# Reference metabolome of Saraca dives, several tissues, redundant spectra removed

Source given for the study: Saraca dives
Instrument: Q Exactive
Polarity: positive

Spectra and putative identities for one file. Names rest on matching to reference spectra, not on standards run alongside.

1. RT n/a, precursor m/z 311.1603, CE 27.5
strong (>30%): 110.060 [C6H8NO+]
medium (5-30%): 140.071 [C7H10NO2+] 105.034 [C7H5O+] 91.055 [C7H7+] 311.160 [C15H23N2O5+ (precursor)] 293.150 [C15H21N2O4+]
weak (<5%): 275.139 [C15H19N2O3+] 82.066 112.076 142.086 172.097 154.086
Annotation?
Composition C15H23N2O5+; not identified further. Estimated probability 0.98.

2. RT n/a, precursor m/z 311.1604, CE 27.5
strong (>30%): 110.061 [C6H8NO+]
medium (5-30%): 140.071 [C7H10NO2+] 311.160 [C15H23N2O5+ (precursor)] 105.034 [C7H5O+] 293.150 [C15H21N2O4+] 91.055 [C7H7+]
weak (<5%): 275.139 82.066 112.076 142.087 154.087 172.097
Annotation?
Composition C15H23N2O5+; not identified further. Estimated probability 0.98.

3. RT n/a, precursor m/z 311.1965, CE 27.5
strong (>30%): 267.171 [C14H23N2O3+] 311.197 [C16H27N2O4+ (precursor)] 108.081 [C7H10N+]
medium (5-30%): 164.144 [C11H18N+] 208.134 [C12H18NO2+] 150.128 [C10H16N+] 165.079 [C9H11NO2+•] 223.180 [C13H23N2O+] 250.144 [C14H20NO3+] 122.097 [C8H12N+] 210.149 [C12H20NO2+] 135.117 [C10H15+] 93.070 [C7H9+] 121.089
Annotation?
Tentative composition C16H27N2O4+. Estimated probability 0.81.

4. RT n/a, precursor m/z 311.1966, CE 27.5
strong (>30%): 311.197 [C16H27N2O4+ (precursor)] 267.171 [C14H23N2O3+] 108.081 [C7H10N+] 164.144 [C11H18N+]
medium (5-30%): 208.133 [C12H18NO2+] 124.076 [C7H10NO+] 150.128 [C10H16N+] 165.079 [C9H11NO2+•] 223.181 [C13H23N2O+] 250.144 [C14H20NO3+] 122.097 [C8H12N+] 135.117 [C10H15+] 93.071 [C7H9+] 121.089
Which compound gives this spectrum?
Tentative composition C16H27N2O4+. Estimated probability 0.81.

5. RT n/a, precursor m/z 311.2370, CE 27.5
strong (>30%): 81.071 [C6H9+] 123.117 [C9H15+] 93.070 [C7H9+] 95.086 [C7H11+] 69.071 [C5H9+] 105.070 [C8H9+] 55.055 [C4H7+] 67.055 [C5H7+] 121.102 [C9H13+] 79.055 [C6H7+] 119.086 [C9H11+] 91.055 [C7H7+] 107.086 [C8H11+] 83.086 [C6H11+]
What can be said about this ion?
Composition C22H31O+; not identified further. Estimated probability 0.99.
Ranked candidates: Desogestrel, C#CC1(O)CCC2C3CCC4=CCCCC4C3C(=C)CC21CC as [M+H]+ (7%); CC(C=CC=C(C)C1=CC2=C(C)CCCC2(C)CCC1)=CC=O as [M+H]+ (7%); CC(C=CC=C(C)C1=CC2=C(CCC1)CCCC2(C)C)=CC=O as [M+H]+ (6%); CC12Cc3cocc3CC1CCC1C2CCC2(C)C1CCC2(C)O as [M+H-H2O]+ (4%); something else (76%)

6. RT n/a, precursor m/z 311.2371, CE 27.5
strong (>30%): 93.071 [C7H9+] 95.086 [C7H11+] 105.070 [C8H9+] 119.086 [C9H11+] 69.071 [C5H9+] 95.050 [C6H7O+] 107.086 [C8H11+] 91.055 [C7H7+] 67.055 [C5H7+] 121.102 [C9H13+] 81.071 [C6H9+] 133.101 [C10H13+] 159.117 [C12H15+] 311.235 [C22H31O+ (precursor)]
Best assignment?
Composition C22H31O+; not identified further. Estimated probability 0.99.
Ranked candidates: Desogestrel, C#CC1(O)CCC2C3CCC4=CCCCC4C3C(=C)CC21CC as [M+H]+ (7%); CC(C=CC=C(C)C1=CC2=C(C)CCCC2(C)CCC1)=CC=O as [M+H]+ (7%); CC(C=CC=C(C)C1=CC2=C(CCC1)CCCC2(C)C)=CC=O as [M+H]+ (6%); CC12Cc3cocc3CC1CCC1C2CCC2(C)C1CCC2(C)O as [M+H-H2O]+ (4%); something else (76%)

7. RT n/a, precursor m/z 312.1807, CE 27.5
strong (>30%): 95.086 [C7H11+] 67.055 [C5H7+] 109.102 [C8H13+] 81.071 [C6H9+] 151.148 [C11H19+]
medium (5-30%): 93.070 [C7H9+] 134.045 [C4H8NO4+] 119.086 [C9H11+] 79.055 [C6H7+] 179.143 [C12H19O+] 91.055 [C7H7+] 105.070 [C8H9+] 88.040 [C3H6NO2+] 74.024 [C2H4NO2+]
Annotation?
C16H26NO5+; most likely C16H25NO5 as [M+H]+. No structure assigned. Estimated probability 0.96.

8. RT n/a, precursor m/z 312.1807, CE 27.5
strong (>30%): 95.086 [C7H11+] 67.055 [C5H7+] 109.102 [C8H13+] 81.071 [C6H9+]
medium (5-30%): 151.148 [C11H19+] 134.045 [C4H8NO4+] 119.086 [C9H11+] 93.071 [C7H9+] 79.055 [C6H7+] 179.143 [C12H19O+] 105.070 [C8H9+] 91.055 [C7H7+] 88.040 [C3H6NO2+] 74.024 [C2H4NO2+]
Best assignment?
C16H26NO5+; most likely C16H25NO5 as [M+H]+. No structure assigned. Estimated probability 0.96.

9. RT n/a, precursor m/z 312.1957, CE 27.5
strong (>30%): 312.196 [C20H26NO2+ (precursor)] 176.144 [C12H18N+] 137.060 [C8H9O2+] 91.055 [C7H7+]
medium (5-30%): 119.049 [C8H7O+] 118.065 [C8H8N+]
weak (<5%): 132.081 65.039 146.096 109.065 81.071
Identity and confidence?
Composition C20H26NO2+; not identified further. Estimated probability 0.99.

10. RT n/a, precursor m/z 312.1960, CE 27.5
strong (>30%): 312.196 [C20H26NO2+ (precursor)] 176.144 [C12H18N+] 137.060 [C8H9O2+] 91.055 [C7H7+]
medium (5-30%): 119.050 [C8H7O+] 118.066 [C8H8N+] 151.039 81.071 [C6H9+]
weak (<5%): 70.066 [C4H8N+] 107.086 [C8H11+] 149.133 [C11H17+] 102.055 [C4H8NO2+] 79.055 265.123
Annotation?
Composition C20H26NO2+; not identified further. Estimated probability 0.99.

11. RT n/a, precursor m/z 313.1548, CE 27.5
strong (>30%): 149.060 [C9H9O2+]
medium (5-30%): 91.055 [C7H7+] 133.065 [C9H9O+] 93.071 [C7H9+] 109.065 [C7H9O+]
weak (<5%): 119.061 [C7H7N2+] 105.070 65.039 67.055 79.055
What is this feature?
C18H21N2O3+; most likely C18H20N2O3 as [M+H]+. No structure assigned. Estimated probability 0.99.

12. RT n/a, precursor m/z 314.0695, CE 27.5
strong (>30%): 209.027 [C10H9O3S+] 149.006 [C8H5OS+] 194.004 [C9H6O3S+•]
medium (5-30%): 192.996 [C9H5O3S+] 121.011 [C7H5S+] 88.040 [C3H6NO2+] 165.001 [C8H5O2S+] 166.009
weak (<5%): 153.019 [C7H5O4+] 225.021 [C10H9O4S+] 137.005 181.032
Which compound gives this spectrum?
C13H16NO6S+; most likely C13H15NO6S as [M+H]+. No structure assigned. Estimated probability 0.90.

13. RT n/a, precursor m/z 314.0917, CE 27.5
strong (>30%): 136.062 [C5H6N5+] 97.029 [C5H5O2+]
medium (5-30%): 108.081 70.066 [C4H8N+] 314.091 [C11H16N5O4S+ (precursor)] 152.071 [C8H10NO2+] 164.057 [C6H6N5O+] 95.061
weak (<5%): 112.076 153.018 211.144 69.034 [C4H5O+] 178.072 [C7H8N5O+] 296.083
Annotation?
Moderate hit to 5'-Deoxy-5'-(methylsulfinyl)adenosine, CS(=O)CC1OC(n2cnc3c(N)ncnc32)C(O)C1O; C11H15N5O4S as [M+H]+. The formula is firmer than the structure.

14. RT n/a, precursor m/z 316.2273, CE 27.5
strong (>30%): 316.227 [C20H30NO2+ (precursor)] 121.065 [C8H9O+] 95.086 [C7H11+] 67.055 [C5H7+] 109.102 [C8H13+] 81.071 [C6H9+]
medium (5-30%): 93.070 [C7H9+] 79.055 [C6H7+] 119.086 [C9H11+] 107.086 [C8H11+] 91.055 [C7H7+] 105.070 [C8H9+] 151.148 [C11H19+] 138.091 [C8H12NO+]
Annotation?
C20H30NO2+; most likely C20H29NO2 as [M+H]+. No structure assigned. Class: Phenols. Estimated probability 0.96.

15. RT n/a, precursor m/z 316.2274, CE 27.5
strong (>30%): 272.201 [C18H26NO+] 316.227 [C20H30NO2+ (precursor)] 121.065 [C8H9O+] 152.144 [C10H18N+]
medium (5-30%): 93.070 [C7H9+] 103.055 [C8H7+]
weak (<5%): 91.055 [C7H7+] 136.113 218.118 196.170 200.108
Identity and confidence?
Composition C20H30NO2+; not identified further. Estimated probability 0.98.

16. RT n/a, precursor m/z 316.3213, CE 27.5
strong (>30%): 316.321 [C19H42NO2+ (precursor)]
medium (5-30%): 106.087 88.076 70.066 57.071 [C4H9+] 60.045 71.086 [C5H11+]
weak (<5%): 85.102 [C6H13+] 298.274 298.312 [C19H40NO+] 81.070 [C6H9+] 67.055 105.070 119.085
Identity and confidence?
Composition C19H42NO2+; not identified further. Estimated probability 1.00.

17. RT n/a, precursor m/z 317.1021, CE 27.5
strong (>30%): 165.055 [C9H9O3+] 123.044 [C7H7O2+]
medium (5-30%): 317.102 [C17H17O6+ (precursor)] 69.034 147.044 [C9H7O2+] 153.055 [C8H9O3+] 119.049 [C8H7O+] 207.066 [C11H11O4+] 161.060 [C10H9O2+]
weak (<5%): 299.092 91.055 [C7H7+] 141.055 137.060 [C8H9O2+] 195.065
Identity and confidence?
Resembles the [M+H]+ spectrum of 3`,4,4`,5,7-Pentahydroxyflavan (Oc1cc(O)c2c(c1)OC(c1ccc(O)c(O)c1)CC2O, m/z 291.0863); the precursor differs by +C2H2. Ion C17H17O6+, neutral C17H16O6. Most simply C2H2 more (two carbons and a double bond), position undetermined. The link is tentative.

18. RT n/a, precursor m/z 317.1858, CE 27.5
strong (>30%): 176.144 [C12H18N+] 142.050 [C6H8NO3+]
medium (5-30%): 317.186 [C18H25N2O3+ (precursor)] 97.029 [C5H5O2+] 118.065 [C8H8N+] 96.045 [C5H6NO+] 165.055 [C9H9O3+]
weak (<5%): 69.034 [C4H5O+] 114.055 [C5H8NO2+] 124.040 123.044 106.029 95.013 300.160
Which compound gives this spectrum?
C18H25N2O3+; most likely C18H24N2O3 as [M+H]+. No structure assigned. Estimated probability 0.87.

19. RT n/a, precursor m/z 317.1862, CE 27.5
strong (>30%): 176.144 [C12H18N+] 142.050 [C6H8NO3+]
medium (5-30%): 317.186 [C18H25N2O3+ (precursor)] 97.029 [C5H5O2+] 96.045 [C5H6NO+] 118.065 [C8H8N+]
weak (<5%): 114.055 [C5H8NO2+] 124.040 106.029 95.013 300.159 146.096 68.050 202.159
Which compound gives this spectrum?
C18H25N2O3+; most likely C18H24N2O3 as [M+H]+. No structure assigned. Estimated probability 0.87.

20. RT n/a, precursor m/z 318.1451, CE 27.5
strong (>30%): 70.066 [C4H8N+]
medium (5-30%): 221.092 [C11H13N2O3+] 175.087 [C10H11N2O+] 318.147 [C16H20N3O4+ (precursor)] 130.065 [C9H8N+] 158.060 [C10H8NO+] 85.029 [C4H5O2+] 156.102 [C8H14NO2+] 156.066 [C7H10NO3+] 121.065 [C8H9O+]
weak (<5%): 157.076 [C10H9N2+] 300.100 203.081 [C11H11N2O2+] 154.050
What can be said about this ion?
C16H20N3O4+; most likely C16H19N3O4 as [M+H]+. No structure assigned. Estimated probability 0.93.
Ranked candidates for C16H19N3O4 [M+H]+: O=C(O)C(CC1C(=O)Nc2ccccc21)NC(=O)C1CCCN1 (in silico) (20%); something else (80%)

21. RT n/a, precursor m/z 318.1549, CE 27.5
strong (>30%): 156.102 [C8H14NO2+]
medium (5-30%): 138.091 [C8H12NO+] 126.092 [C7H12NO+] 85.029 [C4H5O2+] 110.060 [C6H8NO+]
weak (<5%): 69.034 [C4H5O+] 110.097 97.029 96.045 96.081 318.153 [C14H24NO7+ (precursor)] 97.053 95.086
What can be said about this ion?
C14H24NO7+; most likely C14H23NO7 as [M+H]+. No structure assigned. Estimated probability 0.98.

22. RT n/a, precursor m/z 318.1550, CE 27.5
strong (>30%): 70.066
medium (5-30%): 85.029 [C4H5O2+] 221.092 156.102 [C8H14NO2+] 121.065 [C8H9O+] 130.065 156.066 [C7H10NO3+] 175.087 300.098 154.050 [C7H8NO3+] 158.060 [C10H8NO+] 246.098 [C10H16NO6+] 138.091 114.055
Identity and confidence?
Composition C14H24NO7+; not identified further. Estimated probability 1.00.

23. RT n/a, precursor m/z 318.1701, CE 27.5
strong (>30%): 318.170 [C18H24NO4+ (precursor)] 176.144 [C12H18N+] 97.029 [C5H5O2+]
medium (5-30%): 118.065 [C8H8N+] 69.034 [C4H5O+] 132.081 [C9H10N+] 146.096 [C10H12N+]
weak (<5%): 143.034 [C6H7O4+] 133.089 83.013 202.159 125.024
Which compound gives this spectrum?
Composition C18H24NO4+; not identified further. Estimated probability 0.95.

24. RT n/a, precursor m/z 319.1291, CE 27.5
strong (>30%): 301.118 [C16H17N2O4+]
medium (5-30%): 319.127 [C16H19N2O5+ (precursor)] 270.100 [C15H14N2O3+•] 272.116 [C15H16N2O3+•] 227.118 [C14H15N2O+] 226.110 [C14H14N2O+•] 283.108 [C16H15N2O3+] 255.113 [C15H15N2O2+] 273.124 [C15H17N2O3+] 277.130
weak (<5%): 228.102 [C14H14NO2+] 302.124 157.086 [C8H13O3+] 212.094
Which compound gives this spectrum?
C16H19N2O5+; most likely C16H18N2O5 as [M+H]+. No structure assigned. Estimated probability 0.80.

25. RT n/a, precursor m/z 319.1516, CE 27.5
strong (>30%): 277.130 [C13H17N4O3+] 319.152 [C14H19N6O3+ (precursor)] 302.125 [C14H16N5O3+] 231.077 [C12H11N2O3+]
medium (5-30%): 259.119 [C13H15N4O2+] 132.045 [C8H6NO+] 150.055 [C8H8NO2+] 233.140 [C12H17N4O+] 151.062 [C6H7N4O+] 111.056 [C5H7N2O+] 284.114 [C14H14N5O2+] 56.050 [C3H6N+] 134.060 [C8H8NO+] 257.103 [C13H13N4O2+]
Identity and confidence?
Ion C14H19N6O3+; neutral C14H18N6O3, RDBE 9; structure open.

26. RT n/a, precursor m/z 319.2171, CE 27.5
strong (>30%): 144.081 [C10H10N+] 176.144 [C12H18N+]
medium (5-30%): 319.217 [C22H27N2+ (precursor)] 117.070 [C9H9+]
weak (<5%): 143.073 118.065
Annotation?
Composition C22H27N2+; not identified further. Estimated probability 1.00.

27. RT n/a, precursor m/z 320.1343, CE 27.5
strong (>30%): 109.029 [C6H5O2+] 141.055 [C7H9O3+] 85.029 [C4H5O2+] 158.081 [C7H12NO3+]
medium (5-30%): 97.029 [C5H5O2+] 69.071 [C5H9+] 69.034 [C4H5O+] 140.070 [C7H10NO2+] 81.034 [C5H5O+] 114.055 [C5H8NO2+] 105.034 [C7H5O+] 127.039 [C6H7O3+] 91.055 [C7H7+] 70.066 [C4H8N+]
Identity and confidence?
C13H22NO8+; most likely C13H21NO8 as [M+H]+. No structure assigned. Estimated probability 0.90.

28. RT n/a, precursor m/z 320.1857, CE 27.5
strong (>30%): 108.081 [C7H10N+] 320.186 [C18H26NO4+ (precursor)] 250.108 [C13H16NO4+] 97.029 [C5H5O2+]
medium (5-30%): 252.123 [C13H18NO4+] 93.071 [C7H9+] 143.034 [C6H7O4+] 79.055 [C6H7+] 80.050 [C5H6N+] 69.034 [C4H5O+] 107.086 [C8H11+] 91.055 [C7H7+] 105.070 [C8H9+] 96.045 [C5H6NO+]
What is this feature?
Composition C18H26NO4+; not identified further. Estimated probability 0.96.

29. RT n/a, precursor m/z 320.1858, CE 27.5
strong (>30%): 176.143 [C12H18N+] 320.186 [C18H26NO4+ (precursor)] 99.045 [C5H7O2+]
medium (5-30%): 118.065 [C8H8N+] 71.050 [C4H7O+] 132.081 [C9H10N+]
weak (<5%): 146.097 [C10H12N+] 133.089 206.154
Annotation?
Composition C18H26NO4+; not identified further. Estimated probability 0.96.

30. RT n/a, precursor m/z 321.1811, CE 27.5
strong (>30%): 86.097 [C5H12N+] 120.081 [C8H10N+] 166.087 [C9H12NO2+] 128.107 [C7H14NO+]
medium (5-30%): 156.102 [C8H14NO2+] 81.071 [C6H9+] 93.070 [C7H9+]
weak (<5%): 95.086 [C7H11+] 103.055 [C8H7+] 91.055 [C7H7+] 121.102 [C9H13+] 79.055 105.070 107.086
What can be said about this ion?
C17H25N2O4+; most likely C17H24N2O4 as [M+H]+. No structure assigned. Estimated probability 1.00.
Ranked candidates for C17H24N2O4 [M+H]+: CCC(C)C(NC(C)=O)C(=O)NC(Cc1ccccc1)C(=O)O (in silico) (11%); CC(=O)NC(CC(C)C)C(=O)NC(Cc1ccccc1)C(=O)O (6%); something else (83%)
